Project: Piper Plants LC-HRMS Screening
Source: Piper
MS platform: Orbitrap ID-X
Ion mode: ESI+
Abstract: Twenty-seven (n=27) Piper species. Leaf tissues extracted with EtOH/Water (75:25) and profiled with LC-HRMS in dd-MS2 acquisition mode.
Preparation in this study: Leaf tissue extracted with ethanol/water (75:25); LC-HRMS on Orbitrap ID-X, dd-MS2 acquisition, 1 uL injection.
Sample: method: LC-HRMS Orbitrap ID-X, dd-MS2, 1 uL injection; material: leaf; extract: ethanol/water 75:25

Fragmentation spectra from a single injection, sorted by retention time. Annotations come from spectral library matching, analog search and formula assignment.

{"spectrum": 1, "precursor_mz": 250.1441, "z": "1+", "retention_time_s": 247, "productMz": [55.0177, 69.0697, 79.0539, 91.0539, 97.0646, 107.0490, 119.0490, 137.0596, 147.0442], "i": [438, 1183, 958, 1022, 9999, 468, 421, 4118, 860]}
The ion is C14H20NO3+.
Peak assignments: 147.0442: C9H7O2+ | 137.0596: C8H9O2+ | 119.0490: C8H7O+ | 107.0490: C7H7O+ | 97.0646: C6H9O+ | 91.0539: C7H7+ | 79.0539: C6H7+ | 69.0697: C5H9+ | 55.0177: C3H3O+

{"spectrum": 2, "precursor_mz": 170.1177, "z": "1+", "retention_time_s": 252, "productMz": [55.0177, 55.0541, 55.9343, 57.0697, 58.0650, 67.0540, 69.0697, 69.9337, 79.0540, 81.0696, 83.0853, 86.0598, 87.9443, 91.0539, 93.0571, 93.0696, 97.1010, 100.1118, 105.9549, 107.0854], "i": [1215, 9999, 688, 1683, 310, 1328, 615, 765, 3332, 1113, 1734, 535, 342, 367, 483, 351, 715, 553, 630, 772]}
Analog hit: Azelaic acid | O=C(O)CCCCCCCC(=O)O | [M+H-H2O]+ | delta -0.9840 | +HN -O. Ion formula C9H16NO2+. Likely change: O replaced by NH (such as acid to amide). The formula is firmer than the structure.
Peak assignments: 107.0854: C8H11+ loss of CH5NO2 | 100.1118: C6H14N+ loss of C3H2O2 | 97.1010: C7H13+ loss of C2H3NO2 | 93.0696: C7H9+ loss of C2H7NO2 | 91.0539: C7H7+ loss of C2H9NO2 | 86.0598: C4H8NO+ loss of C5H8O | 83.0853: C6H11+ loss of C3H5NO2 | 81.0696: C6H9+ loss of C3H7NO2 | 79.0540: C6H7+ loss of C3H9NO2 | 69.0697: C5H9+ | 67.0540: C5H7+ | 58.0650: C3H8N+ | 55.0541: C4H7+ | 55.0177: C3H3O+

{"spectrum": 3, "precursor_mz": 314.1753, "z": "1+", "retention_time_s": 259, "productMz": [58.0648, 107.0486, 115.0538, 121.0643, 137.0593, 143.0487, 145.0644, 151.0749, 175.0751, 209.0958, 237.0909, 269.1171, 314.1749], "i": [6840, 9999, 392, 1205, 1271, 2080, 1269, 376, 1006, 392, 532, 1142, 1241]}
Lotusine, COc1cc2c(cc1O)CC[N+](C)(C)C2Cc1ccc(O)cc1 or a close isomer (C19H24NO3, [M]+). Class: Isoquinolines and derivatives.
Structure candidates, most likely first: Lotusine, COc1cc2c(cc1O)CC[N+](C)(C)C2Cc1ccc(O)cc1 as [M]+ 0.27 | Magnocurarine, COc1cc2c(cc1O)C(Cc1ccc([O-])cc1)[N+](C)(C)CC2 as [M]+ 0.12 | Oblongine, COc1ccc2c(c1O)C(Cc1ccc(O)cc1)[N+](C)(C)CC2 as [M]+ 0.08 | not listed 0.53
Peak assignments: 314.1749: C19H24NO3+ precursor | 269.1171: C17H17O3+ loss of C2H7N | 237.0909: C16H13O2+ loss of C3H11NO | 175.0751: C11H11O2+ | 145.0644: C10H9O+ | 143.0487: C10H7O+ | 137.0593: C8H9O2+ | 121.0643: C8H9O+ | 107.0486: C7H7O+ | 58.0648: C3H8N+

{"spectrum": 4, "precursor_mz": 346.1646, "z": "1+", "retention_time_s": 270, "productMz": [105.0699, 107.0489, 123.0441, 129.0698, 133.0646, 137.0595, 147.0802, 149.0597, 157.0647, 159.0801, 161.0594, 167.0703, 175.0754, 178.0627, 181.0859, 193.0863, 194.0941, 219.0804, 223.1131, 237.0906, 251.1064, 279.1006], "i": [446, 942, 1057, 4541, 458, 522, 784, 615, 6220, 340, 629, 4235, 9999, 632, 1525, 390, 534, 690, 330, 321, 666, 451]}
The ion is C19H24NO5+.
Peak assignments: 279.1006: C18H15O3+ loss of CH9NO2 | 251.1064: C17H15O2+ loss of C2H9NO3 | 219.0804: C16H11O+ | 181.0859: C10H13O3+ | 175.0754: C11H11O2+ | 167.0703: C9H11O3+ | 161.0594: C10H9O2+ | 157.0647: C11H9O+ | 149.0597: C9H9O2+ | 147.0802: C10H11O+ | 137.0595: C8H9O2+ | 133.0646: C9H9O+ | 129.0698: C10H9+ | 123.0441: C7H7O2+ | 107.0489: C7H7O+ | 105.0699: C8H9+

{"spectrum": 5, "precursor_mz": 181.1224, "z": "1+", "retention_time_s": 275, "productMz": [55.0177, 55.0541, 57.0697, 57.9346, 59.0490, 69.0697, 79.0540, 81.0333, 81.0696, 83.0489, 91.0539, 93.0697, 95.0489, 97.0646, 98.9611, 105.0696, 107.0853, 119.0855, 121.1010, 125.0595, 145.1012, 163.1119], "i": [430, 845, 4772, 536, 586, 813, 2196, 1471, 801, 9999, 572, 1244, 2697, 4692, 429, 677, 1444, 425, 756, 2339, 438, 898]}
Ion C11H17O2+, likely [M+H]+ of C11H16O2; structure open.
Peak assignments: 163.1119: C11H15O+ loss of H2O | 145.1012: C11H13+ loss of 2 H2O | 125.0595: C7H9O2+ loss of C4H8 | 121.1010: C9H13+ loss of C2H4O2 | 119.0855: C9H11+ loss of C2H6O2 | 107.0853: C8H11+ loss of C3H6O2 | 105.0696: C8H9+ loss of C3H8O2 | 97.0646: C6H9O+ loss of C5H8O | 95.0489: C6H7O+ loss of C5H10O | 93.0697: C7H9+ loss of C4H8O2 | 91.0539: C7H7+ loss of C4H10O2 | 83.0489: C5H7O+ loss of C6H10O | 81.0696: C6H9+ | 81.0333: C5H5O+ | 79.0540: C6H7+ | 69.0697: C5H9+ | 59.0490: C3H7O+ | 57.0697: C4H9+ | 55.0541: C4H7+ | 55.0177: C3H3O+

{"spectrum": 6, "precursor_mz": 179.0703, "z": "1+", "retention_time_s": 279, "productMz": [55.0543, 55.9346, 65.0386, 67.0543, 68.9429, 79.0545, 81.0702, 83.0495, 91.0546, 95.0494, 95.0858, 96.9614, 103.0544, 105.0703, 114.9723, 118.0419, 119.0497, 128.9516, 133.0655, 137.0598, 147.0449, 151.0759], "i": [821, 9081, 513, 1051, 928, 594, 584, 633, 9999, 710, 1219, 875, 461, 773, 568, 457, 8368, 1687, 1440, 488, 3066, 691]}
The ion is C10H11O3+.
Structure candidates for C10H10O3 [M+H]+, most likely first: Coniferyl aldehyde, COc1cc(C=CC=O)ccc1O 0.06 | CC=CC1=CC(=O)C(OC)=CC1=O (in silico) 0.05 | not listed 0.89
Peak assignments: 151.0759: C9H11O2+ loss of CO | 137.0598: C8H9O2+ loss of C2H2O | 133.0655: C9H9O+ loss of CH2O2 | 119.0497: C8H7O+ loss of C2H4O2 | 105.0703: C8H9+ loss of C2H2O3 | 103.0544: C8H7+ loss of C2H4O3 | 95.0858: C7H11+ loss of C3O3 | 95.0494: C6H7O+ loss of C4H4O2 | 91.0546: C7H7+ loss of C3H4O3 | 83.0495: C5H7O+ loss of C5H4O2 | 81.0702: C6H9+ loss of C4H2O3 | 79.0545: C6H7+ | 67.0543: C5H7+ | 65.0386: C5H5+ | 55.0543: C4H7+

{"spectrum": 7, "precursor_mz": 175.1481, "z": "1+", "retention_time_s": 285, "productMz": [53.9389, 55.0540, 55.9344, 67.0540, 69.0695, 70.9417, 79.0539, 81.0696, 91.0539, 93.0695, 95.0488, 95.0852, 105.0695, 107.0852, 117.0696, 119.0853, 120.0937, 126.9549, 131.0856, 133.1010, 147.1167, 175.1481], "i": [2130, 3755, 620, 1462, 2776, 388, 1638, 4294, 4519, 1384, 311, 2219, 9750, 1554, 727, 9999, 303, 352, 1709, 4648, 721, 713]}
The ion is C13H19+.
Peak assignments: 175.1481: C13H19+ precursor | 147.1167: C11H15+ loss of C2H4 | 133.1010: C10H13+ loss of C3H6 | 131.0856: C10H11+ loss of C3H8 | 119.0853: C9H11+ loss of C4H8 | 117.0696: C9H9+ loss of C4H10 | 107.0852: C8H11+ loss of C5H8 | 105.0695: C8H9+ loss of C5H10 | 95.0852: C7H11+ loss of C6H8 | 93.0695: C7H9+ loss of C6H10 | 91.0539: C7H7+ loss of C6H12 | 81.0696: C6H9+ loss of C7H10 | 79.0539: C6H7+ loss of C7H12 | 69.0695: C5H9+ | 67.0540: C5H7+ | 55.0540: C4H7+

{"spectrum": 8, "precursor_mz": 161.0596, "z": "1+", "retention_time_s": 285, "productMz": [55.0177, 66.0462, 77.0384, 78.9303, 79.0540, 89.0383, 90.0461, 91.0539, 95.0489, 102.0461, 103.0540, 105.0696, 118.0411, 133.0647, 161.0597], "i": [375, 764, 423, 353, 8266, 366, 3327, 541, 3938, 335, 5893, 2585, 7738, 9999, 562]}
The ion is C10H9O2+.
Peak assignments: 161.0597: C10H9O2+ precursor | 133.0647: C9H9O+ loss of CO | 118.0411: C8H6O+• | 105.0696: C8H9+ loss of C2O2 | 103.0540: C8H7+ loss of C2H2O2 | 95.0489: C6H7O+ loss of C4H2O | 91.0539: C7H7+ loss of C3H2O2 | 90.0461: C7H6+• | 79.0540: C6H7+ loss of C4H2O2 | 77.0384: C6H5+ loss of C4H4O2

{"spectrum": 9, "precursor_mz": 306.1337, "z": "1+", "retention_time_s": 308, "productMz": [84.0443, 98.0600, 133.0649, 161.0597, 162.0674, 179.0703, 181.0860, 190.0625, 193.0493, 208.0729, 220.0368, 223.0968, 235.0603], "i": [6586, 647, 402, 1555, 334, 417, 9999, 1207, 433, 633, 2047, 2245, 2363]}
Ion C16H20NO5+, likely [M+H]+ of C16H19NO5; structure open.
Structure candidates for C16H19NO5 [M+H]+, most likely first: 1-[3-(3,4,5-trimethoxyphenyl)propanoyl]-2H-pyrrol-5-one, COc1cc(CCC(=O)N2CC=CC2=O)cc(OC)c1OC 0.19 | not listed 0.81
Peak assignments: 235.0603: C12H11O5+ loss of C4H9N | 223.0968: C12H15O4+ loss of C4H5NO | 220.0368: C11H8O5+• | 193.0493: C10H9O4+ | 190.0625: C11H10O3+• | 181.0860: C10H13O3+ | 179.0703: C10H11O3+ | 161.0597: C10H9O2+ | 133.0649: C9H9O+ | 98.0600: C5H8NO+ | 84.0443: C4H6NO+

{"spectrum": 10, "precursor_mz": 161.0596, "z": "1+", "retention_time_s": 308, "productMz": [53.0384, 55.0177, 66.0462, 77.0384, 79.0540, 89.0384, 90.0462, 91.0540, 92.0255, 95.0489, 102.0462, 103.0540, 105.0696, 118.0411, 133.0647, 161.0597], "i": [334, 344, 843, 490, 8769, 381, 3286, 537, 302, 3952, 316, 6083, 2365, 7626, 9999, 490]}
The ion is C10H9O2+.
Peak assignments: 161.0597: C10H9O2+ precursor | 133.0647: C9H9O+ loss of CO | 118.0411: C8H6O+• | 105.0696: C8H9+ loss of C2O2 | 103.0540: C8H7+ loss of C2H2O2 | 95.0489: C6H7O+ loss of C4H2O | 91.0540: C7H7+ loss of C3H2O2 | 90.0462: C7H6+• | 79.0540: C6H7+ loss of C4H2O2 | 77.0384: C6H5+ loss of C4H4O2

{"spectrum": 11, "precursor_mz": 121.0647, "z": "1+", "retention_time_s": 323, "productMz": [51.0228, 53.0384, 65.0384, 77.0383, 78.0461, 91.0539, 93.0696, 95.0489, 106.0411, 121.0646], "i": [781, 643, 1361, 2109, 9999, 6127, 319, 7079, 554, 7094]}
The ion is C8H9O+.
Peak assignments: 121.0646: C8H9O+ precursor | 95.0489: C6H7O+ loss of C2H2 | 91.0539: C7H7+ loss of CH2O | 78.0461: C6H6+• | 77.0383: C6H5+ loss of C2H4O | 65.0384: C5H5+ loss of C3H4O | 53.0384: C4H5+ loss of C4H4O | 51.0228: C4H3+ loss of C4H6O

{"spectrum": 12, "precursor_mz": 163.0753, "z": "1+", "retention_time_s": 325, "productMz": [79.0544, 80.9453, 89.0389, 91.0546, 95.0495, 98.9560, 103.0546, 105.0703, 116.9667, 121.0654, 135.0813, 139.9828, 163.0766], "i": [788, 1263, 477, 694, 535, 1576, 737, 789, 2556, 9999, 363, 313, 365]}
The ion is C10H11O2+.
Peak assignments: 163.0766: C10H11O2+ precursor | 121.0654: C8H9O+ loss of C2H2O | 105.0703: C8H9+ loss of C2H2O2 | 103.0546: C8H7+ loss of C2H4O2 | 95.0495: C6H7O+ loss of C4H4O | 91.0546: C7H7+ loss of C3H4O2 | 89.0389: C7H5+ loss of C3H6O2 | 79.0544: C6H7+ loss of C4H4O2

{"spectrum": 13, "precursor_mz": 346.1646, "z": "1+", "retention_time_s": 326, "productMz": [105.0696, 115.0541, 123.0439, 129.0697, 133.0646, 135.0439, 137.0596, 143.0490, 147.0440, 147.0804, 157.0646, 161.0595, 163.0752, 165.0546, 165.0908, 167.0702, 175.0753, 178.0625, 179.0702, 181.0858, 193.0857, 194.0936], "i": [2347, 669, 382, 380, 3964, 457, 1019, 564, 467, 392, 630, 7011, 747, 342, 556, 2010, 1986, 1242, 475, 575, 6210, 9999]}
The ion is C19H24NO5+.
Peak assignments: 194.0936: C11H14O3+• | 193.0857: C11H13O3+ | 181.0858: C10H13O3+ | 179.0702: C10H11O3+ | 178.0625: C10H10O3+• | 175.0753: C11H11O2+ | 167.0702: C9H11O3+ | 165.0908: C10H13O2+ | 163.0752: C10H11O2+ | 161.0595: C10H9O2+ | 157.0646: C11H9O+ | 147.0440: C9H7O2+ | 143.0490: C10H7O+ | 137.0596: C8H9O2+ | 135.0439: C8H7O2+ | 133.0646: C9H9O+ | 115.0541: C9H7+ | 105.0696: C8H9+

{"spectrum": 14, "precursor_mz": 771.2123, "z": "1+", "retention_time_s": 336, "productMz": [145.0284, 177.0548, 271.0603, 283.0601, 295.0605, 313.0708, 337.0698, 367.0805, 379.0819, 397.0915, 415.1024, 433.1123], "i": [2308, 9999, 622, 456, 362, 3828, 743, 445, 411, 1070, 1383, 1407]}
The ion is C37H39O18+. Class: Flavonoids.
Peak assignments: 433.1123: C21H21O10+ | 415.1024: C21H19O9+ | 397.0915: C21H17O8+ | 379.0819: C21H15O7+ | 367.0805: C20H15O7+ | 337.0698: C19H13O6+ | 313.0708: C17H13O6+ | 283.0601: C16H11O5+ | 271.0603: C15H11O5+ | 177.0548: C10H9O3+ | 145.0284: C9H5O2+

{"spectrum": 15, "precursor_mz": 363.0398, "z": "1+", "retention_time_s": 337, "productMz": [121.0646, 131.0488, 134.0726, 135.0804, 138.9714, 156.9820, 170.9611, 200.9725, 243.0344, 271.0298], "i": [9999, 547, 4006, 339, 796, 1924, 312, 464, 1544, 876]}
Not annotated.

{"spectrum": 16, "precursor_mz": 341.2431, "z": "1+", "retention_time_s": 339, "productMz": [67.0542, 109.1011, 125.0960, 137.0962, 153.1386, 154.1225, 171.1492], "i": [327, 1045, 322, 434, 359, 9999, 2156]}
Ion C18H33N2O4+, likely [M+H]+ of C18H32N2O4; structure open.
Peak assignments: 171.1492: C9H19N2O+ | 154.1225: C9H16NO+ | 137.0962: C9H13O+ | 109.1011: C8H13+

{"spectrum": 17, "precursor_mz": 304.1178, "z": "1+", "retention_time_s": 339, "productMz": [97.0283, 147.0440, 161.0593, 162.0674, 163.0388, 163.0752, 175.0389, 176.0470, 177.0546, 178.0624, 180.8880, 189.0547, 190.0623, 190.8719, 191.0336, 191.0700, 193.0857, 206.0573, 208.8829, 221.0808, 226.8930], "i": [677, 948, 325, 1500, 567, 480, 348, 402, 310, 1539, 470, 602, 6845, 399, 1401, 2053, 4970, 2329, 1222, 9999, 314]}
The ion is C16H18NO5+. Class: Cinnamic acids and derivatives.
Peak assignments: 221.0808: C12H13O4+ loss of C4H5NO | 206.0573: C11H10O4+• | 193.0857: C11H13O3+ | 191.0700: C11H11O3+ | 191.0336: C10H7O4+ | 190.0623: C11H10O3+• | 189.0547: C11H9O3+ | 178.0624: C10H10O3+• | 163.0752: C10H11O2+ | 163.0388: C9H7O3+ | 162.0674: C10H10O2+• | 147.0440: C9H7O2+ | 97.0283: C5H5O2+

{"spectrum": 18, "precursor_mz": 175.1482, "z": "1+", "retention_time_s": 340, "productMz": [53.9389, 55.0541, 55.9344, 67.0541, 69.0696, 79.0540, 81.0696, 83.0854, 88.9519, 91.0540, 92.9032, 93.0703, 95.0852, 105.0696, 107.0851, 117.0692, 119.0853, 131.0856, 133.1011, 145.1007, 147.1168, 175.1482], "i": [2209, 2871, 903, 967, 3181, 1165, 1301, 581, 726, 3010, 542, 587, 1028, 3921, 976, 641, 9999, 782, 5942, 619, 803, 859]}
The ion is C13H19+.
Structure candidates for C13H20O [M+H-H2O]+, most likely first: 2,5,5-trimethyl-1,3,6,7-tetrahydronaphthalen-2-ol, CC1(O)CC=C2C(=CCCC2(C)C)C1 0.12 | CC1=CC2=CC(O)CC(C)(C)C2CC1 (in silico) 0.03 | not listed 0.85
Peak assignments: 175.1482: C13H19+ precursor | 147.1168: C11H15+ loss of C2H4 | 145.1007: C11H13+ loss of C2H6 | 133.1011: C10H13+ loss of C3H6 | 131.0856: C10H11+ loss of C3H8 | 119.0853: C9H11+ loss of C4H8 | 117.0692: C9H9+ loss of C4H10 | 107.0851: C8H11+ loss of C5H8 | 105.0696: C8H9+ loss of C5H10 | 95.0852: C7H11+ loss of C6H8 | 93.0703: C7H9+ loss of C6H10 | 91.0540: C7H7+ loss of C6H12 | 83.0854: C6H11+ loss of C7H8 | 81.0696: C6H9+ loss of C7H10 | 79.0540: C6H7+ loss of C7H12 | 69.0696: C5H9+ | 67.0541: C5H7+ | 55.0541: C4H7+

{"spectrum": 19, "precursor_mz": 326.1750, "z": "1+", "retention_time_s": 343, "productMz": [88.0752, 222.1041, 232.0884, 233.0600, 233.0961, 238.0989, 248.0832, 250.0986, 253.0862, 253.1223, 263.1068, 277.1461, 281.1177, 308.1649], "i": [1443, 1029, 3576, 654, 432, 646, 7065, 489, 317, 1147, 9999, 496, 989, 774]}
The ion is C20H24NO3+.
Peak assignments: 308.1649: C20H22NO2+ loss of H2O | 281.1177: C18H17O3+ loss of C2H7N | 263.1068: C18H15O2+ loss of C2H9NO | 253.1223: C17H17O2+ loss of C3H7NO | 248.0832: C17H12O2+• | 233.0961: C17H13O+ loss of C3H11NO2 | 232.0884: C17H12O+• | 222.1041: C16H14O+• | 88.0752: C4H10NO+

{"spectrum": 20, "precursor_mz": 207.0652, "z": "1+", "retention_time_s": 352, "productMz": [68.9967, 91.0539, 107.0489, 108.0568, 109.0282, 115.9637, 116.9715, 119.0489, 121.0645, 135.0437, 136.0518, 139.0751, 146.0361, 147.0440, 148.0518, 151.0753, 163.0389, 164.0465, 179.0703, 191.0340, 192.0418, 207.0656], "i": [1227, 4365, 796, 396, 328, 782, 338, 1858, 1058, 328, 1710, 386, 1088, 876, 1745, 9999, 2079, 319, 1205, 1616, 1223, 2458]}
The ion is C11H11O4+.
Peak assignments: 207.0656: C11H11O4+ precursor | 192.0418: C10H8O4+• | 191.0340: C10H7O4+ loss of CH4 | 179.0703: C10H11O3+ loss of CO | 163.0389: C9H7O3+ loss of C2H4O | 151.0753: C9H11O2+ loss of C2O2 | 148.0518: C9H8O2+• | 147.0440: C9H7O2+ loss of C2H4O2 | 146.0361: C9H6O2+• | 136.0518: C8H8O2+• | 121.0645: C8H9O+ loss of C3H2O3 | 119.0489: C8H7O+ loss of C3H4O3 | 107.0489: C7H7O+ | 91.0539: C7H7+ | 68.9967: C3HO2+

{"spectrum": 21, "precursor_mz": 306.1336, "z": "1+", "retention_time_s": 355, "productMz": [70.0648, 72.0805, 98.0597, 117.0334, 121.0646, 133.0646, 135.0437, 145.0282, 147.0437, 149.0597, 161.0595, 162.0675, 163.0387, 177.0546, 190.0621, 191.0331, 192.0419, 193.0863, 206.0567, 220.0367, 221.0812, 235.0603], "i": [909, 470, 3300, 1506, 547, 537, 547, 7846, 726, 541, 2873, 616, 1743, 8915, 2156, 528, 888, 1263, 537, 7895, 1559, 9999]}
Ion C16H20NO5+, likely [M+H]+ of C16H19NO5; structure open.
Peak assignments: 235.0603: C12H11O5+ loss of C4H9N | 221.0812: C12H13O4+ loss of C4H7NO | 220.0367: C11H8O5+• | 193.0863: C11H13O3+ | 191.0331: C10H7O4+ | 190.0621: C11H10O3+• | 177.0546: C10H9O3+ | 163.0387: C9H7O3+ | 161.0595: C10H9O2+ | 149.0597: C9H9O2+ | 147.0437: C9H7O2+ | 145.0282: C9H5O2+ | 135.0437: C8H7O2+ | 133.0646: C9H9O+ | 121.0646: C8H9O+ | 117.0334: C8H5O+ | 98.0597: C5H8NO+ | 72.0805: C4H10N+ | 70.0648: C4H8N+

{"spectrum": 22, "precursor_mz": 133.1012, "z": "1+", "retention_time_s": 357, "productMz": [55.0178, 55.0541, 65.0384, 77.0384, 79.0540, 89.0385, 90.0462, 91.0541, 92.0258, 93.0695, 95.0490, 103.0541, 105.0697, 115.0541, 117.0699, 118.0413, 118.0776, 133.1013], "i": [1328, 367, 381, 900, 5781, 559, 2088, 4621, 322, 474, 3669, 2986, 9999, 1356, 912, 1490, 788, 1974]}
The ion is C10H13+. Class: Benzene and substituted derivatives.
Peak assignments: 133.1013: C10H13+ precursor | 117.0699: C9H9+ loss of CH4 | 105.0697: C8H9+ loss of C2H4 | 103.0541: C8H7+ loss of C2H6 | 93.0695: C7H9+ loss of C3H4 | 91.0541: C7H7+ loss of C3H6 | 90.0462: C7H6+• | 89.0385: C7H5+ loss of C3H8 | 79.0540: C6H7+ loss of C4H6 | 77.0384: C6H5+ loss of C4H8

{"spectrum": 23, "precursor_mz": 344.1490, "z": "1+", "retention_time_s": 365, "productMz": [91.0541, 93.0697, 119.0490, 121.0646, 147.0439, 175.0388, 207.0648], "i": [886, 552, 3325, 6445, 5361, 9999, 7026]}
[M+H]+, C19H21NO5, C(=O)(C=Cc1cc(OC)c(O)c(OC)c1)NCCc1ccc(O)cc1, N-trans-Sinapoyltyramine [level 2].
Peak assignments: 207.0648: C11H11O4+ (piece *C(=O)C=Cc1cc(OC)c(O)c(OC)c1) | 175.0388: C10H7O3+ | 147.0439: C9H7O2+ coumaroyl acylium | 121.0646: C8H9O+ (piece *CCc1ccc(O)cc1) | 119.0490: C8H7O+ | 93.0697: C7H9+ | 91.0541: C7H7+ benzyl/tropylium

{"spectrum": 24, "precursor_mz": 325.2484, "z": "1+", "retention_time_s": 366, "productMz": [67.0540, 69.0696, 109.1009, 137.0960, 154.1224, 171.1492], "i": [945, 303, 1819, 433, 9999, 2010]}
Ion C18H33N2O3+, likely [M+H]+ of C18H32N2O3; structure open.
Peak assignments: 171.1492: C9H19N2O+ | 154.1224: C9H16NO+ | 137.0960: C9H13O+ | 109.1009: C8H13+ | 67.0540: C5H7+

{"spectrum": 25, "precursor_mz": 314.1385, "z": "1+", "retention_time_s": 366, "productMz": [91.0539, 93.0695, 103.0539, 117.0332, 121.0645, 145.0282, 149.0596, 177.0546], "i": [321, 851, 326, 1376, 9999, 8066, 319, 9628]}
Neutral formula C18H19NO4 ([M+H]+); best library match feruloyltyramine, SMILES COc1cc(C=CC(=O)NCCc2ccc(O)cc2)ccc1O. A positional isomer or stereoisomer could give the same spectrum. Class: Benzenoids / Phenols.
Peak assignments: 177.0546: C10H9O3+ feruloyl acylium | 149.0596: C9H9O2+ (piece *C=Cc1ccc(O)c(OC)c1) | 145.0282: C9H5O2+ | 121.0645: C8H9O+ (piece *CCc1ccc(O)cc1) | 117.0332: C8H5O+ | 103.0539: C8H7+ | 93.0695: C7H9+ | 91.0539: C7H7+ benzyl/tropylium
